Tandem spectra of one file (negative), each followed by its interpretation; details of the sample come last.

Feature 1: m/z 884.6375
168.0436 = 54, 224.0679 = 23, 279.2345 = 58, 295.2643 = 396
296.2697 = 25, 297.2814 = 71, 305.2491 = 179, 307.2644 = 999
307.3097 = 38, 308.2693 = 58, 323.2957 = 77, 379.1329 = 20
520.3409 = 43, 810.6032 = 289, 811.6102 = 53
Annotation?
phosphatidylcholine; PC 19:1_20:2; C47H88NO8P; [M+CH3COO]-. Eluted at 15.2 min. Collision energy 30.
Peak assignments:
- 168.0436 C4H11NO4P-
- 295.2643 C19H35O2-
- 305.2491 C20H33O2-
- 307.2644 C20H35O2-
- 323.2957 C21H39O2-
- 520.3409 C26H51NO7P-
- 810.6032 C46H85NO8P- loss of C3H6O2

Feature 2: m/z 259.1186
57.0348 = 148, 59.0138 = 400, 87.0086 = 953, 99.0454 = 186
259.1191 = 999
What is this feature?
The ion is C12H19O6-. Possibly formed in the source. Eluted at 15.2 min. Collision energy 30.
Peak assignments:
- 57.0348 C3H5O-
- 59.0138 C2H3O2-
- 87.0086 C3H3O3-
- 99.0454 C5H7O2-
- 259.1191 C12H19O6- (precursor)

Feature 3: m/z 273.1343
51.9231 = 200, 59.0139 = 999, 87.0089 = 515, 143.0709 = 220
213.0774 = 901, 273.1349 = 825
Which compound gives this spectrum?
The ion is C13H21O6-. Eluted at 15.2 min. Collision energy 30.
Peak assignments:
- 59.0139 C2H3O2-
- 87.0089 C3H3O3-
- 143.0709 C7H11O3-
- 213.0774 C10H13O5- loss of C3H8O
- 273.1349 C13H21O6- (precursor)

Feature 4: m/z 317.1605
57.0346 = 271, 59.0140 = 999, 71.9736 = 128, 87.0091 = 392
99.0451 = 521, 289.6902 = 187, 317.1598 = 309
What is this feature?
The ion is C15H25O7-. Eluted at 15.2 min. Collision energy 30.
Peak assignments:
- 57.0346 C3H5O-
- 59.0140 C2H3O2-
- 87.0091 C3H3O3-
- 99.0451 C5H7O2-
- 317.1598 C15H25O7- (precursor)

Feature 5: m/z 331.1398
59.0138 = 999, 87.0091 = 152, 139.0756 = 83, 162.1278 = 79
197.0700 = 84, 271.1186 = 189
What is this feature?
The ion is C15H23O8-. Eluted at 15.2 min. Collision energy 30.
Peak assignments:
- 59.0138 C2H3O2-
- 87.0091 C3H3O3-
- 139.0756 C8H11O2-
- 271.1186 C13H19O6- loss of C2H4O2

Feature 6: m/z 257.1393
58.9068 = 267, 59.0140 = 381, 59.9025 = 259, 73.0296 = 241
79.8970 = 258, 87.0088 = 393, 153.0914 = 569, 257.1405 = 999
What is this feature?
The ion is C13H21O5-. Eluted at 15.2 min. Collision energy 30.
Peak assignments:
- 59.0140 C2H3O2-
- 73.0296 C3H5O2-
- 87.0088 C3H3O3-
- 153.0914 C9H13O2-
- 257.1405 C13H21O5- (precursor)

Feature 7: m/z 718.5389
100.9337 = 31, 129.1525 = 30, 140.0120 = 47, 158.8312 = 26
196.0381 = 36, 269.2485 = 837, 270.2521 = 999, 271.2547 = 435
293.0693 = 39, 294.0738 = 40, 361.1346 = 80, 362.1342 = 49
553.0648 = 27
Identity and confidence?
phosphatidylethanolamine; PE 17:0_17:0; C39H78NO8P; [M-H]-. Eluted at 15.2 min. Collision energy 30.
Peak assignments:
- 140.0120 C2H7NO4P-
- 269.2485 C17H33O2-

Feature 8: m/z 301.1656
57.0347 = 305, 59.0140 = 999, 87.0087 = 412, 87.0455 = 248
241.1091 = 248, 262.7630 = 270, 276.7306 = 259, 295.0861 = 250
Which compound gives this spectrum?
The ion is C15H25O6-. Eluted at 15.2 min. Collision energy 30.
Peak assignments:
- 57.0347 C3H5O-
- 59.0140 C2H3O2-
- 87.0087 C3H3O3-
- 87.0455 C4H7O2-
- 241.1091 C12H17O5- loss of C3H8O

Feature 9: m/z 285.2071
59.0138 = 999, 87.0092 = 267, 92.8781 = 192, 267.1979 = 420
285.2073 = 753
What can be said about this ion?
The ion is C16H29O4-. Eluted at 15.2 min. Collision energy 30.
Peak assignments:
- 59.0138 C2H3O2-
- 87.0092 C3H3O3-
- 285.2073 C16H29O4- (precursor)

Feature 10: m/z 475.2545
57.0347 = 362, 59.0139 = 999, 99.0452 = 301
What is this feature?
The ion is C23H39O10-. Eluted at 15.2 min. Collision energy 30.
Peak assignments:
- 57.0347 C3H5O-
- 59.0139 C2H3O2-
- 99.0452 C5H7O2-

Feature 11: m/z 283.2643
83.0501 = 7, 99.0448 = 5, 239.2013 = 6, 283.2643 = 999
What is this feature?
The ion is C18H35O2-. Possibly formed in the source. Eluted at 15.2 min. Collision energy 30.
Peak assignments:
- 83.0501 C5H7O-
- 99.0448 C5H7O2-
- 239.2013 C15H27O2- loss of C3H8
- 283.2643 C18H35O2- (precursor)

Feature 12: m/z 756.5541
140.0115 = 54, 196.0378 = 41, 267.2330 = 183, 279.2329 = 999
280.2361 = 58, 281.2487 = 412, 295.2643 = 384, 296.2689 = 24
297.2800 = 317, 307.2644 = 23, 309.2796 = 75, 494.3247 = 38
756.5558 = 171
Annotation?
Level 3: PE 37:2 | C42H80NO8P | [M-H]-. Sum composition; the individual chains are not resolved. Eluted at 15.2 min. Collision energy 30.
Peak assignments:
- 140.0115 C2H7NO4P-
- 196.0378 C5H11NO5P-
- 267.2330 C17H31O2-
- 279.2329 C18H31O2-
- 281.2487 C18H33O2-
- 295.2643 C19H35O2-
- 297.2800 C19H37O2-
- 309.2796 C20H37O2-
- 756.5558 C42H79NO8P- (precursor)

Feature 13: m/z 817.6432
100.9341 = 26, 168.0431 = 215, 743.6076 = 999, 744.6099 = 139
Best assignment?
Lipid SM 38:1;O2 (C43H87N2O6P, [M+CH3COO]-); chains and positions are not fixed. Eluted at 15.2 min. Collision energy 30.
Peak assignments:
- 168.0431 C4H11NO4P-
- 743.6076 C42H84N2O6P- loss of C3H6O2

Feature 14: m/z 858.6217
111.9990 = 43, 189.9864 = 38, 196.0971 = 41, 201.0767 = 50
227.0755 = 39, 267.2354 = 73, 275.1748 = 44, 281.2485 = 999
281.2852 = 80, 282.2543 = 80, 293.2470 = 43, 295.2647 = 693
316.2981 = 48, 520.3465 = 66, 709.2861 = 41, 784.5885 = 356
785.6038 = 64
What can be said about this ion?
PC 18:1_19:1, C45H86NO8P, [M+CH3COO]-; phosphatidylcholine by its class-specific fragments. Double-bond positions are not determined. Eluted at 15.2 min. Collision energy 30.
Peak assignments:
- 196.0971 C10H14NO3-
- 201.0767 C9H13O5-
- 281.2485 C18H33O2-
- 281.2852 C19H37O-
- 295.2647 C19H35O2-
- 784.5885 C44H83NO8P- loss of C3H6O2

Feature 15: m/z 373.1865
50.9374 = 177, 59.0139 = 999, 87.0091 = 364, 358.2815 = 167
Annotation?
The ion is C18H29O8-. Eluted at 15.2 min. Collision energy 30.
Peak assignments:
- 59.0139 C2H3O2-
- 87.0091 C3H3O3-

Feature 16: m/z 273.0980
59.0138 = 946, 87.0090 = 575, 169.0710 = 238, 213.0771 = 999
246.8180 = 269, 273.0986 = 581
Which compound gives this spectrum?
The ion is C12H17O7-. Eluted at 15.2 min. Collision energy 30.
Peak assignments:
- 59.0138 C2H3O2-
- 87.0090 C3H3O3-
- 169.0710 C5H13O6-
- 213.0771 C10H13O5- loss of C2H4O2
- 273.0986 C12H17O7- (precursor)

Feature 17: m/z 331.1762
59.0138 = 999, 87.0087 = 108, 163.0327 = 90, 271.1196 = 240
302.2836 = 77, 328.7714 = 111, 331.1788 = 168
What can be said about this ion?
The ion is C16H27O7-. Eluted at 15.2 min. Collision energy 30.
Peak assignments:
- 59.0138 C2H3O2-
- 87.0087 C3H3O3-
- 271.1196 C13H19O6- loss of C3H8O
- 331.1788 C16H27O7- (precursor)

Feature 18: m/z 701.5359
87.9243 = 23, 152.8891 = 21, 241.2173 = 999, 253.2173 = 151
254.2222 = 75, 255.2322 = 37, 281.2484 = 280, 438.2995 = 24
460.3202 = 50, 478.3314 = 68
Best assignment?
C43H73O7- fits the precursor and fragments; [M-H]- of C43H74O7. Structure not assigned. Eluted at 15.2 min. Collision energy 30.
Peak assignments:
- 241.2173 C15H29O2-
- 253.2173 C16H29O2-
- 281.2484 C18H33O2-

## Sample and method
Sample origin: Caenorhabditis elegans
Acquired on: Thermo Orbitrap ID-X Tribrid
Preparation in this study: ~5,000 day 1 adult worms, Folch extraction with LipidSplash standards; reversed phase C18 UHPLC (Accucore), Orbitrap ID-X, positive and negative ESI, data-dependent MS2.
Time: day 1 adult
Method: negative mode lipidomics, C18
Material: whole worms (day 1 adults)
Genotype: wild type
Medium: NGM plates with OP50, 51 mM NaCl
Project: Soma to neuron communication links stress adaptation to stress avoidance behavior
